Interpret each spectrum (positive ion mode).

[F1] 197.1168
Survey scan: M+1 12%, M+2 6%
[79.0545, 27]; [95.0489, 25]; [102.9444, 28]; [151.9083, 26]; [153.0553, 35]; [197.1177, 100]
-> Ion formula C11H17O3+; adduct and structure open. Observed at 0.7 min. Collision energy 53.
Peak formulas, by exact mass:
m/z 79.0545 C6H7+
m/z 95.0489 C6H7O+
m/z 153.0553 C8H9O3+ loss of C3H8
m/z 197.1177 C11H17O3+ (precursor)
Candidates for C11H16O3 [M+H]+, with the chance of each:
5-butyl-4-methoxy-6-methyl-2H-pyran-2-one, CCCCc1c(OC)cc(=O)oc1C: 24%
2,6-Dimethoxy-4-propylphenol, CCCc1cc(OC)c(O)c(OC)c1: 10%
3-butyl-4-methoxy-6-methylpyran-2-one, CCCCc1c(OC)cc(C)oc1=O: 6%
not listed: 60%

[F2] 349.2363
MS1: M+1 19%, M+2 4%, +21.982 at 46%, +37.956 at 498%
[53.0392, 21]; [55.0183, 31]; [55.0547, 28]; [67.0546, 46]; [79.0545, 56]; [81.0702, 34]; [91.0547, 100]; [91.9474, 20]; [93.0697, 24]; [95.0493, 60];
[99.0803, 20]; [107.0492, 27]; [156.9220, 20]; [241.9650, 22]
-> Likely formula C21H32O4 ([M+H]+, ion C21H33O4+). Observed at 1.0 min. Collision energy 53.
Peak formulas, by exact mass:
m/z 53.0392 C4H5+
m/z 55.0183 C3H3O+
m/z 55.0547 C4H7+
m/z 67.0546 C5H7+
m/z 79.0545 C6H7+
m/z 81.0702 C6H9+
m/z 91.0547 C7H7+
m/z 93.0697 C7H9+
m/z 95.0493 C6H7O+
m/z 99.0803 C6H11O+
m/z 107.0492 C7H7O+

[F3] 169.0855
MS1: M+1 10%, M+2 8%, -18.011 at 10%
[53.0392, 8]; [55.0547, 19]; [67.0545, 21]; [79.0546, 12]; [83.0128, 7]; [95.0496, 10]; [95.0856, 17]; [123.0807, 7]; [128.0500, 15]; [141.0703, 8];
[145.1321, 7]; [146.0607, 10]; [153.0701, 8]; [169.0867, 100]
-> Ion formula C9H13O3+; adduct and structure open. Observed at 1.0 min. Collision energy 53.
Peak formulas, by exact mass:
m/z 53.0392 C4H5+
m/z 55.0547 C4H7+
m/z 67.0545 C5H7+
m/z 79.0546 C6H7+ loss of C3H6O3
m/z 83.0128 C4H3O2+ loss of C5H10O
m/z 95.0496 C6H7O+ loss of C3H6O2
m/z 95.0856 C7H11+ loss of C2H2O3
m/z 123.0807 C8H11O+ loss of CH2O2
m/z 169.0867 C9H13O3+ (precursor)

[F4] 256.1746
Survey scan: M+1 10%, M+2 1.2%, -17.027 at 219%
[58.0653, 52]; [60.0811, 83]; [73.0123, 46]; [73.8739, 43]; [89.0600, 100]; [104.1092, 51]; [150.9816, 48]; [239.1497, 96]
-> Ion formula C10H26NO6+; adduct and structure open. Another ion of the same compound would help confirm this. Observed at 1.1 min. Collision energy 53.
Peak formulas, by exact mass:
m/z 89.0600 C4H9O2+
m/z 239.1497 C10H23O6+ loss of NH3

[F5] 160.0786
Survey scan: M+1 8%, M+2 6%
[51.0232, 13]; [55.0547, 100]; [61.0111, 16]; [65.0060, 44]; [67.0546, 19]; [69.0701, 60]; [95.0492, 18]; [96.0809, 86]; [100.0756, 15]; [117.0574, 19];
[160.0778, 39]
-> Ion formula C7H14NOS+; adduct and structure open. Observed at 1.1 min. Collision energy 53.
Peak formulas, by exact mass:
m/z 51.0232 C4H3+
m/z 55.0547 C4H7+
m/z 61.0111 C2H5S+ loss of C5H9NO
m/z 65.0060 CH5OS+ loss of C6H9N
m/z 67.0546 C5H7+ loss of C2H7NOS
m/z 69.0701 C5H9+ loss of C2H5NOS
m/z 95.0492 C6H7O+ loss of CH7NS
m/z 96.0809 C6H10N+ loss of CH4OS
m/z 100.0756 C5H10NO+ loss of C2H4S
m/z 160.0778 C7H14NOS+ (precursor)

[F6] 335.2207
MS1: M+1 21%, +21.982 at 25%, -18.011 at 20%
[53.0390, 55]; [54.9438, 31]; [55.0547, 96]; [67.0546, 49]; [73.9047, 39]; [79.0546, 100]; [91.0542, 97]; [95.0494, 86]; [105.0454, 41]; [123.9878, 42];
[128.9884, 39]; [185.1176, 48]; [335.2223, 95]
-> Ion formula C20H31O4+; adduct and structure open. Observed at 1.3 min. Collision energy 53.
Peak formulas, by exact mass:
m/z 53.0390 C4H5+
m/z 55.0547 C4H7+
m/z 67.0546 C5H7+
m/z 79.0546 C6H7+
m/z 91.0542 C7H7+
m/z 95.0494 C6H7O+
m/z 185.1176 C10H17O3+
m/z 335.2223 C20H31O4+ (precursor)

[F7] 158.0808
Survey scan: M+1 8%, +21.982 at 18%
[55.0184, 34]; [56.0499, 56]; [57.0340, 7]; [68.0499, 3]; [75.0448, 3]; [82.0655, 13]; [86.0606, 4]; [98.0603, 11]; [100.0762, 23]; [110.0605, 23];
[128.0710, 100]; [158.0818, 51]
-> Ion formula C7H12NO3+; adduct and structure open. Observed at 2.4 min. Collision energy 53.
Peak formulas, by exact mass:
m/z 55.0184 C3H3O+
m/z 56.0499 C3H6N+
m/z 57.0340 C3H5O+
m/z 82.0655 C5H8N+ loss of C2H4O3
m/z 86.0606 C4H8NO+ loss of C3H4O2
m/z 98.0603 C5H8NO+ loss of C2H4O2
m/z 100.0762 C5H10NO+ loss of C2H2O2
m/z 110.0605 C6H8NO+ loss of CH4O2
m/z 128.0710 C6H10NO2+ loss of CH2O
m/z 158.0818 C7H12NO3+ (precursor)

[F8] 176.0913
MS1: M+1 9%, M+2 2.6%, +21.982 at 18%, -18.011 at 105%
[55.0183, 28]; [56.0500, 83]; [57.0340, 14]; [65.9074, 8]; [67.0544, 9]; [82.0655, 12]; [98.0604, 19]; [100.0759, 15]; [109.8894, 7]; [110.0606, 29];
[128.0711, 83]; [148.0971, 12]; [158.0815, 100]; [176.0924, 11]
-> Likely formula C7H13NO4 ([M+H]+, ion C7H14NO4+). Observed at 2.4 min. Collision energy 53.
Peak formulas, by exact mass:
m/z 55.0183 C3H3O+
m/z 56.0500 C3H6N+
m/z 57.0340 C3H5O+
m/z 67.0544 C5H7+
m/z 82.0655 C5H8N+ loss of C2H6O4
m/z 98.0604 C5H8NO+ loss of C2H6O3
m/z 100.0759 C5H10NO+ loss of C2H4O3
m/z 110.0606 C6H8NO+ loss of CH6O3
m/z 128.0711 C6H10NO2+ loss of CH4O2
m/z 148.0971 C6H14NO3+ loss of CO
m/z 158.0815 C7H12NO3+ loss of H2O
m/z 176.0924 C7H14NO4+ (precursor)

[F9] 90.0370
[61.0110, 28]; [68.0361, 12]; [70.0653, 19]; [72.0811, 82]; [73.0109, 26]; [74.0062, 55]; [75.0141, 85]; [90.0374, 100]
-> Likely formula C3H7NS ([M+H]+, ion C3H8NS+). Observed at 2.7 min. Collision energy 53.
Peak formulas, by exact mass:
m/z 61.0110 C2H5S+ loss of CH3N
m/z 73.0109 C3H5S+ loss of NH3
m/z 74.0062 C2H4NS+ loss of CH4
m/z 90.0374 C3H8NS+ (precursor)
Candidates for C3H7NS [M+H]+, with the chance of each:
2-methylsulfanylethanimine, CSCC=N: 8%
N-methylsulfanylethenamine, C=CNSC: 4%
methyl ethanimidothioate, CSC(C)=N: 4%
not listed: 84%

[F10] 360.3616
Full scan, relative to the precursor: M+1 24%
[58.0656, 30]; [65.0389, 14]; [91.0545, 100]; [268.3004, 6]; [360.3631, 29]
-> Cetalkonium, CCCCCCCCCCCCCCCC[N+](C)(C)Cc1ccccc1 or a close isomer (C25H46N, [M]+). Class: Benzene and substituted derivatives. Observed at 3.0 min. Collision energy 53.
Peak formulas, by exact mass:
m/z 58.0656 C3H8N+
m/z 65.0389 C5H5+
m/z 91.0545 C7H7+
m/z 268.3004 C18H38N+ loss of C7H8
m/z 360.3631 C25H46N+ (precursor)
Candidates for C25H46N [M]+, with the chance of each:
Cetalkonium, CCCCCCCCCCCCCCCC[N+](C)(C)Cc1ccccc1: 96%
not listed: 4%

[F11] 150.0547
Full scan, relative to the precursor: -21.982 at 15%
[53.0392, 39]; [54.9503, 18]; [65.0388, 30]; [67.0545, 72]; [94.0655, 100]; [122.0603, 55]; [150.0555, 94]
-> Putatively Pyridoxal (C8H9NO3, [M+H-H2O]+): c1(C=O)c(CO)cnc(C)c1O. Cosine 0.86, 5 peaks. Observed at 3.8 min. Collision energy 53.
Peak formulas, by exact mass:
m/z 53.0392 C4H5+ loss of C4H3NO2
m/z 65.0388 C5H5+ loss of C3H3NO2
m/z 67.0545 C5H7+ loss of C3HNO2
m/z 94.0655 C6H8N+ loss of C2O2
m/z 122.0603 C7H8NO+ loss of CO
m/z 150.0555 C8H8NO2+ (precursor)

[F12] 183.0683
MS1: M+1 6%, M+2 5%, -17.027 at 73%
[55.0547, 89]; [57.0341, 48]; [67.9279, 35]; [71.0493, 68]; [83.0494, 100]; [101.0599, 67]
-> Best ion formula, uncertain: C6H15O4S+. Observed at 5.3 min. Collision energy 53.
Peak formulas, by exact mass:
m/z 55.0547 C4H7+
m/z 57.0341 C3H5O+
m/z 71.0493 C4H7O+
m/z 83.0494 C5H7O+
m/z 101.0599 C5H9O2+ loss of CH6O2S

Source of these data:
Organism or sample type: Rattus norvegicus
MS platform: Thermo Q Exactive Orbitrap
Preparation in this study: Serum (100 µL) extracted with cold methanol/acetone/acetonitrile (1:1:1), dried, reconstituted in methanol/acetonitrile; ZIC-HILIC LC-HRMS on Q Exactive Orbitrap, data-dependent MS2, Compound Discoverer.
This injection: time: 3 weeks treatment; dose: 15 mg/kg/day; material: serum; treatment: fluoxetine; health: chronic social isolation (depression model)
Data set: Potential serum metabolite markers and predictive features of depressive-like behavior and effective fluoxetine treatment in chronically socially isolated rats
